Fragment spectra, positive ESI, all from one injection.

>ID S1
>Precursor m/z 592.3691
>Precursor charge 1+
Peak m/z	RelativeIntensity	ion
227.128	100	C12H19O4+
125.096	91
189.112	85	C9H17O4+
97.101	68	C7H13+
387.238	48	C20H35O7+
369.227	36	C20H33O6+
245.138	32	C12H21O5+
415.233	25	C21H35O8+
171.102	22	C9H15O3+
107.086	20	C8H11+
83.086	19	C6H11+
228.131	16
55.055	15	C4H7+
153.091	14	C9H13O2+
143.107	13	C8H15O2+
557.332	11	C29H49O10+
67.055	10	C5H7+
388.241	10
END
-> C29H54NO11+; most likely C29H50O11 as [M+NH4]+. No structure assigned. Retention time: 3.5 min.

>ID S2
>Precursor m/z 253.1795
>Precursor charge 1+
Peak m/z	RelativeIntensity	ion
85.065	100	C5H9O+
107.085	81	C8H11+
95.085	53	C7H11+
81.070	48	C6H9+
159.117	47	C12H15+
113.060	43	C6H9O2+
217.159	41	C15H21O+
235.169	38	C15H23O2+
119.085	35	C9H11+
199.148	35	C15H19+
209.154	35	C13H21O2+
105.070	34	C8H9+
133.101	32	C10H13+
121.101	31
93.070	31	C7H9+
67.055	27	C5H7+
109.101	22	C8H13+
69.070	22	C5H9+
END
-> Ion formula C15H25O3+; adduct and structure open. Retention time: 3.3 min.

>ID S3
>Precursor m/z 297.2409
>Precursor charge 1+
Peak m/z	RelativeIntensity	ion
81.070	100	C6H9+
95.085	98	C7H11+
109.101	80	C8H13+
67.055	67	C5H7+
279.231	62	C18H31O2+
121.101	54
107.085	53	C8H11+
93.070	49	C7H9+
135.117	43	C10H15+
133.065	40	C9H9O+
69.070	38	C5H9+
163.075	33
111.080	31	C7H11O+
109.065	30	C7H9O+
71.086	30	C5H11+
99.080	30	C6H11O+
83.086	29	C6H11+
123.117	29	C9H15+
END
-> Ion formula C18H33O3+; adduct and structure open. Retention time: 3.6 min.

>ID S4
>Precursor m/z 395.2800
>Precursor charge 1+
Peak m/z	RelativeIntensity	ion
107.085	100	C8H11+
127.112	93	C8H15O+
125.096	87
99.044	84	C5H7O2+
95.085	75	C7H11+
123.080	69
155.107	68	C9H15O2+
109.101	67	C8H13+
93.070	65	C7H9+
85.065	64	C5H9O+
109.065	59	C7H9O+
71.049	57	C4H7O+
121.101	56
133.101	56	C10H13+
101.060	55	C5H9O2+
81.070	54	C6H9+
119.085	51	C9H11+
209.117	48	C12H17O3+
END
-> Ion formula C23H39O5+; adduct and structure open. Retention time: 3.4 min.

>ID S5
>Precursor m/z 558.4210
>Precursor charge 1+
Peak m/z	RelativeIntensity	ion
59.050	100	C3H7O+
117.091	34	C6H13O2+
175.133	12	C9H19O3+
125.096	12
143.107	7	C8H15O2+
57.034	7	C3H5O+
107.085	6	C8H11+
123.080	5
227.128	5	C12H19O4+
97.101	5	C7H13+
233.174	4	C12H25O4+
115.075	4	C6H11O2+
447.346	4
END
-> PPG (9), CC(O)COC(C)COC(C)COC(C)COC(C)COC(C)COC(C)COC(C)COC(C)CO; C27H56O10, [M+NH4]+. No standard was run. Likely class: Organooxygen compounds. Retention time: 3.3 min.
Ranked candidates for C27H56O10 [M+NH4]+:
PPG (9), CC(O)COC(C)COC(C)COC(C)COC(C)COC(C)COC(C)COC(C)COC(C)CO: 91%
something else: 9%

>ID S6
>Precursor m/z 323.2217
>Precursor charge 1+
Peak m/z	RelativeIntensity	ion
95.086	100	C7H11+
125.096	99
81.070	96	C6H9+
109.065	85	C7H9O+
93.070	83	C7H9+
107.086	80	C8H11+
71.086	79	C5H11+
139.075	77	C8H11O2+
323.220	74	C19H31O4+ (precursor)
99.080	65	C6H11O+
153.091	62	C9H13O2+
259.169	60	C17H23O2+
165.091	60	C10H13O2+
109.101	60	C8H13+
133.101	57	C10H13+
135.080	57	C9H11O+
121.101	56
119.086	53	C9H11+
END
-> C19H31O4+; most likely C19H30O4 as [M+H]+. No structure assigned. Retention time: 3.6 min.

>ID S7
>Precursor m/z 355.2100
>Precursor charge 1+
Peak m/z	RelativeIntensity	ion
355.210	100	C19H31O6+ (precursor)
149.060	21	C9H9O2+
111.080	18	C7H11O+
81.070	15	C6H9+
127.075	15	C7H11O2+
95.086	14	C7H11+
93.070	13	C7H9+
121.101	13
107.086	12	C8H11+
109.101	11	C8H13+
123.080	11
99.080	10	C6H11O+
99.044	10	C5H7O2+
125.096	10
163.075	9	C10H11O2+
133.101	9	C10H13+
151.112	8	C10H15O+
109.065	7	C7H9O+
END
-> Ion formula probably C19H31O6+. This ion alone may not settle the call. Retention time: 3.6 min.

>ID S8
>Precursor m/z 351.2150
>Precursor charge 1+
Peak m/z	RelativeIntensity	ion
351.214	100	C20H31O5+ (precursor)
99.044	12	C5H7O2+
107.085	11	C8H11+
95.085	11	C7H11+
163.075	10	C10H11O2+
93.070	10	C7H9+
121.101	9
149.060	9	C9H9O2+
85.065	8	C5H9O+
141.091	8	C8H13O2+
123.080	8
105.070	8	C8H9+
333.205	7	C20H29O4+
109.101	7	C8H13+
133.101	7	C10H13+
81.070	7	C6H9+
105.033	7	C7H5O+
113.096	7	C7H13O+
END
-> Ion formula C20H31O5+; adduct and structure open. Retention time: 3.6 min.

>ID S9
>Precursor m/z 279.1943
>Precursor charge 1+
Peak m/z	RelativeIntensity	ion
69.070	100	C5H9+
95.085	93	C7H11+
125.060	88	C7H9O2+
81.070	87	C6H9+
121.101	76
111.117	62
107.085	56	C8H11+
93.070	55	C7H9+
109.065	55	C7H9O+
279.195	54	C17H27O3+ (precursor)
135.117	47	C10H15+
71.086	46	C5H11+
109.101	46	C8H13+
57.070	41	C4H9+
67.055	41	C5H7+
165.091	32	C10H13O2+
123.117	31	C9H15+
261.185	30	C17H25O2+
END
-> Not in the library, but it fragments like FA 18:4 offset by +1.9793 = +O -CH2. Likely C17H26O3, observed as [M+H]+. The formula is firmer than the structure. Retention time: 3.5 min.

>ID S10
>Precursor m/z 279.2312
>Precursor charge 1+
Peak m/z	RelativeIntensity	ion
109.065	100	C7H9O+
81.070	100	C6H9+
95.085	80	C7H11+
121.101	76
71.086	63	C5H11+
69.070	59	C5H9+
107.085	59	C8H11+
57.070	56	C4H9+
93.070	50	C7H9+
135.117	47	C10H15+
67.055	46	C5H7+
141.127	41	C9H17O+
109.101	39	C8H13+
127.112	39	C8H15O+
123.117	31	C9H15+
279.229	31	C18H31O2+ (precursor)
155.107	30	C9H15O2+
175.112	29
END
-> Ion formula C18H31O2+; adduct and structure open. Retention time: 3.5 min.

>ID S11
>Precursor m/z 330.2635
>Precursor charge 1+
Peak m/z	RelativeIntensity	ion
81.070	100	C6H9+
95.086	75	C7H11+
67.055	73	C5H7+
109.101	70	C8H13+
93.070	68	C7H9+
69.070	53	C5H9+
277.216	51	C18H29O2+
83.086	47	C6H11+
173.117	46	C9H17O3+
107.086	45	C8H11+
121.101	44
97.101	43	C7H13+
133.101	37	C10H13+
71.086	36	C5H11+
139.112	35	C9H15O+
79.054	34	C6H7+
99.080	33	C6H11O+
125.096	31
END
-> C18H36NO4+; most likely C18H32O4 as [M+NH4]+. No structure assigned. Retention time: 3.7 min.

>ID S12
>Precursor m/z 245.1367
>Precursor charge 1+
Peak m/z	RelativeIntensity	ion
125.096	100
97.101	93	C7H13+
189.112	75	C9H17O4+
245.138	53	C12H21O5+ (precursor)
83.086	25	C6H11+
107.086	23	C8H11+
55.055	21	C4H7+
57.034	16	C3H5O+
171.101	16	C9H15O3+
67.055	14	C5H7+
135.080	10	C9H11O+
126.099	10
98.105	9
227.128	9	C12H19O4+
79.054	9	C6H7+
81.070	9	C6H9+
190.115	8
69.034	8	C4H5O+
END
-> Ion formula C12H21O5+; adduct and structure open. Retention time: 3.8 min.

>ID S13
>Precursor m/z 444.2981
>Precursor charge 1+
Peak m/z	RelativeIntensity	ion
59.050	100	C3H7O+
93.070	16	C7H9+
107.085	14	C8H11+
99.044	13	C5H7O2+
125.096	12
133.101	10	C10H13+
95.085	8	C7H11+
71.049	8	C4H7O+
81.070	8	C6H9+
123.080	7
165.127	7	C11H17O+
109.065	7	C7H9O+
147.117	6	C11H15+
119.085	6	C9H11+
109.101	6	C8H13+
121.101	6
151.112	6	C10H15O+
83.049	6	C5H7O+
END
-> C23H42NO7+; most likely C23H38O7 as [M+NH4]+. No structure assigned. Retention time: 3.4 min.

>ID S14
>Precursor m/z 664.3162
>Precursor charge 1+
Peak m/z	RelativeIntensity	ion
227.143	100	C16H19O+
95.049	97	C6H7O+
169.101	79	C13H13+
185.132	37	C14H17+
287.163	35	C18H23O3+
209.132	22	C16H17+
143.085	21	C11H11+
141.070	20	C11H9+
129.070	19	C10H9+
117.070	17	C9H9+
228.147	16
83.049	15	C5H7O+
157.101	14	C12H13+
79.054	14	C6H7+
147.080	14	C10H11O+
131.085	13	C10H11+
91.054	12	C7H7+
181.101	12	C14H13+
END
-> C30H50NO15+; most likely C30H46O15 as [M+NH4]+. No structure assigned. Retention time: 3.3 min.

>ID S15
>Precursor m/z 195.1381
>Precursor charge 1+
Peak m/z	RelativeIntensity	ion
81.070	100	C6H9+
93.070	61	C7H9+
167.070	47
135.117	47	C10H15+
135.044	45
67.055	45	C5H7+
95.049	44	C6H7O+
107.086	42	C8H11+
159.117	38	C12H15+
95.086	36	C7H11+
85.065	35	C5H9O+
195.138	31	C12H19O2+ (precursor)
101.060	29	C5H9O2+
79.054	26	C6H7+
149.133	25	C11H17+
133.101	25	C10H13+
69.070	24	C5H9+
177.127	20	C12H17O+
END
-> Ion formula C12H19O2+; adduct and structure open. Retention time: 3.7 min.

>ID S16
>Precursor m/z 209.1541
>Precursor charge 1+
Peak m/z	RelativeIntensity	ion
123.080	100
151.112	87	C10H15O+
209.154	84	C13H21O2+ (precursor)
99.044	71	C5H7O2+
133.101	62	C10H13+
93.070	57	C7H9+
71.049	55	C4H7O+
107.086	51	C8H11+
109.101	46	C8H13+
95.086	40	C7H11+
109.065	36	C7H9O+
121.101	35
81.070	33	C6H9+
99.080	33	C6H11O+
153.091	32	C9H13O2+
191.107	31
173.133	31	C13H17+
191.143	30	C13H19O+
END
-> Ion formula C13H21O2+; adduct and structure open. Retention time: 3.7 min.

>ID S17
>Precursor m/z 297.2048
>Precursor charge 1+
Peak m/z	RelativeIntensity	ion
133.065	100	C9H9O+
95.085	45	C7H11+
81.070	43	C6H9+
109.065	39	C7H9O+
99.080	37	C6H11O+
71.086	34	C5H11+
279.196	29	C17H27O3+
67.055	28	C5H7+
163.112	28	C11H15O+
109.101	27	C8H13+
279.232	26
121.101	26
261.185	25
107.085	25	C8H11+
111.080	24	C7H11O+
155.107	21	C9H15O2+
93.070	20	C7H9+
127.112	19
END
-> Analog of FA 18:3;O; mass difference +1.9793, +O -CH2. Likely C17H28O4, observed as [M+H]+. Treat the relationship as a lead only. Retention time: 3.5 min.

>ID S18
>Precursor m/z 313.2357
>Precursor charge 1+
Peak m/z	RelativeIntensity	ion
295.226	100	C18H31O3+
277.216	62	C18H29O2+
95.085	29	C7H11+
81.070	27	C6H9+
165.127	27	C11H17O+
109.101	24	C8H13+
93.070	23	C7H9+
296.229	22
133.101	21	C10H13+
67.055	20	C5H7+
57.070	20	C4H9+
107.085	19	C8H11+
125.096	18
121.101	16
85.101	15	C6H13+
151.112	15	C10H15O+
113.096	15	C7H13O+
69.070	14	C5H9+
END
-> C18H33O4+; most likely C18H32O4 as [M+H]+. No structure assigned. Retention time: 3.6 min.

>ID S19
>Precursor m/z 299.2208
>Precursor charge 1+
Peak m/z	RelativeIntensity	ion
281.211	100	C17H29O3+
263.200	47	C17H27O2+
151.112	23	C10H15O+
282.214	21
71.086	21	C5H11+
99.080	17	C6H11O+
95.085	15	C7H11+
109.101	12	C8H13+
81.070	11	C6H9+
137.096	10	C9H13O+
264.204	10
67.055	9	C5H7+
93.070	8	C7H9+
83.086	8	C6H11+
69.070	8	C5H9+
97.101	7	C7H13+
107.086	7	C8H11+
147.117	6	C11H15+
END
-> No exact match. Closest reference: FA 18:2;O ([M+H]+ 297.2424), shifted by +1.9793 (+O -CH2). So [M+H]+ of C17H30O4. The link is tentative. Retention time: 3.7 min.

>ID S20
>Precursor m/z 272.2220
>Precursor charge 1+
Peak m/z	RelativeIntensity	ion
237.185	100	C15H25O2+
151.112	80
127.112	70	C8H15O+
155.107	42	C9H15O2+
133.101	32	C10H13+
71.049	30	C4H7O+
145.101	29	C11H13+
81.070	26	C6H9+
93.070	21	C7H9+
109.101	21	C8H13+
143.107	20	C8H15O2+
107.085	20	C8H11+
95.085	19	C7H11+
238.188	19
119.085	16	C9H11+
99.080	15	C6H11O+
125.096	14
105.070	14	C8H9+
END
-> C15H30NO3+; most likely C15H26O3 as [M+NH4]+. No structure assigned. Retention time: 3.4 min.

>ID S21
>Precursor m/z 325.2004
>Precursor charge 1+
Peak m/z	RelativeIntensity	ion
99.044	100	C5H7O2+
95.086	94	C7H11+
289.180	80	C18H25O3+
99.080	79	C6H11O+
81.070	78	C6H9+
107.086	72	C8H11+
93.070	67	C7H9+
151.076	66	C9H11O2+
123.080	63
165.091	63	C10H13O2+
307.190	62	C18H27O4+
109.065	57	C7H9O+
137.096	56	C9H13O+
109.101	56	C8H13+
135.080	52	C9H11O+
119.086	52	C9H11+
71.049	52	C4H7O+
125.096	51
END
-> Ion formula C18H29O5+; adduct and structure open. Retention time: 3.5 min.

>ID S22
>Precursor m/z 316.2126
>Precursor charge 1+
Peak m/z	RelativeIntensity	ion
149.060	100	C9H9O2+
183.102	78	C10H15O3+
123.080	34
165.091	31	C10H13O2+
119.085	24	C9H11+
95.085	21	C7H11+
105.033	20	C7H5O+
99.044	20	C5H7O2+
81.070	17	C6H9+
150.063	14
93.070	12	C7H9+
147.080	11	C10H11O+
155.107	11	C9H15O2+
71.086	11	C5H11+
109.101	10	C8H13+
99.080	10	C6H11O+
184.105	9
137.096	9	C9H13O+
END
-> C16H30NO5+; most likely C16H26O5 as [M+NH4]+. No structure assigned. Retention time: 3.4 min.

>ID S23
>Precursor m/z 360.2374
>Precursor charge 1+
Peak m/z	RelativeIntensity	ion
163.075	100	C10H11O2+
125.096	85
109.101	65	C8H13+
105.034	58	C7H5O+
209.154	57	C13H21O2+
151.112	56	C10H15O+
179.070	54	C10H11O3+
133.101	54	C10H13+
227.128	50	C12H19O4+
127.112	47	C8H15O+
173.117	47	C9H17O3+
121.028	46	C7H5O2+
95.085	44	C7H11+
107.086	40	C8H11+
81.070	39	C6H9+
57.070	38	C4H9+
201.148	36	C11H21O3+
99.044	36	C5H7O2+
END
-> Ion formula C18H34NO6+; adduct and structure open. Retention time: 3.7 min.

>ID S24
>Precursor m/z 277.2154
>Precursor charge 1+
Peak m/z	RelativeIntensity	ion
277.216	100	C18H29O2+ (precursor)
93.070	59	C7H9+
107.085	49	C8H11+
81.070	45	C6H9+
133.101	41	C10H13+
121.101	40
95.086	35	C7H11+
135.117	34	C10H15+
147.117	29	C11H15+
67.055	28	C5H7+
119.085	28	C9H11+
79.054	27	C6H7+
149.133	27	C11H17+
105.070	25	C8H9+
109.101	22	C8H13+
69.070	21	C5H9+
71.086	21	C5H11+
99.080	20	C6H11O+
END
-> Ion formula C18H29O2+; adduct and structure open. Retention time: 3.7 min.

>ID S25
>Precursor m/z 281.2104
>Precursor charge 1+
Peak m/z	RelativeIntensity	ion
281.211	100	C17H29O3+ (precursor)
263.200	71	C17H27O2+
127.112	50
151.112	45	C10H15O+
71.086	40	C5H11+
181.086	37
99.080	34	C6H11O+
95.086	23	C7H11+
81.070	22	C6H9+
67.055	22	C5H7+
109.101	21	C8H13+
93.070	20	C7H9+
137.096	18	C9H13O+
57.070	17	C4H9+
107.086	15	C8H11+
95.049	15	C6H7O+
149.060	13
264.203	13
END
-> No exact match. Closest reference: FA 18:3;O ([M+H]+ 295.2268), shifted by -14.0157 (-CH2). Likely C17H28O3, observed as [M+H]+. The formula is firmer than the structure. May be an in-source fragment of S19. Retention time: 3.7 min.

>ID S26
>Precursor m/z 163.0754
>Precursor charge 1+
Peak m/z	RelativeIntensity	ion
105.034	100	C7H5O+
163.075	31	C10H11O2+ (precursor)
91.054	11	C7H7+
106.037	8
END
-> Ion formula C10H11O2+; adduct and structure open. Retention time: 3.5 min.
Ranked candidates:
Allyl benzoate, C=CCOC(=O)c1ccccc1 as [M+H]+: 38%
Benzoylacetone, CC(=O)CC(=O)c1ccccc1 as [M+H]+: 11%
3-hydroxypropyl benzoate, O=C(OCCCO)c1ccccc1 as [M+H-H2O]+: 6%
something else: 45%

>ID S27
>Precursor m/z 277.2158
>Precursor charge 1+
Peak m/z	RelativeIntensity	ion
121.101	100
177.164	90	C13H21+
95.085	67	C7H11+
107.085	67	C8H11+
81.070	52	C6H9+
149.132	52	C11H17+
93.070	51	C7H9+
135.117	49	C10H15+
69.070	47	C5H9+
277.216	42	C18H29O2+ (precursor)
123.080	38
109.101	37	C8H13+
133.101	30	C10H13+
125.096	28
99.044	26	C5H7O2+
119.085	26	C9H11+
201.164	22	C15H21+
105.070	21	C8H9+
END
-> Ion formula C18H29O2+; adduct and structure open. Likely class: Prenol lipids. Retention time: 3.3 min.

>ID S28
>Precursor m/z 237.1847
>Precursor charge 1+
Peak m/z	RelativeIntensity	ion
151.112	100	C10H15O+
127.112	77	C8H15O+
71.049	46	C4H7O+
133.101	43	C10H13+
81.070	29	C6H9+
109.065	28	C7H9O+
155.107	27	C9H15O2+
145.101	25
107.085	24	C8H11+
109.101	21	C8H13+
93.070	17	C7H9+
237.185	16	C15H25O2+ (precursor)
123.117	16	C9H15+
125.096	15
99.080	15	C6H11O+
69.034	15	C4H5O+
105.070	15	C8H9+
95.085	15	C7H11+
END
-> Ion formula C15H25O2+; adduct and structure open. Retention time: 3.3 min.

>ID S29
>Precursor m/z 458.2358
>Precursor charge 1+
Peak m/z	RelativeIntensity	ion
149.060	100	C9H9O2+
163.075	31	C10H11O2+
59.050	30	C3H7O+
105.033	19	C7H5O+
173.081	16	C8H13O4+
193.086	15	C11H13O3+
117.091	13	C6H13O2+
150.063	9
115.039	7	C5H7O3+
159.065	7	C7H11O4+
89.060	5	C4H9O2+
125.096	5
227.128	5	C12H19O4+
127.075	4	C7H11O2+
END
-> C22H36NO9+; most likely C22H32O9 as [M+NH4]+. No structure assigned. Retention time: 3.4 min.

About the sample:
Organism: Homo sapiens
MS platform: Q Exactive
Run details: extract: ethanol-water (9:1); material: oral cavity swab; method: C18 reverse phase, positive ESI, Q Exactive; time: day 6
MassIVE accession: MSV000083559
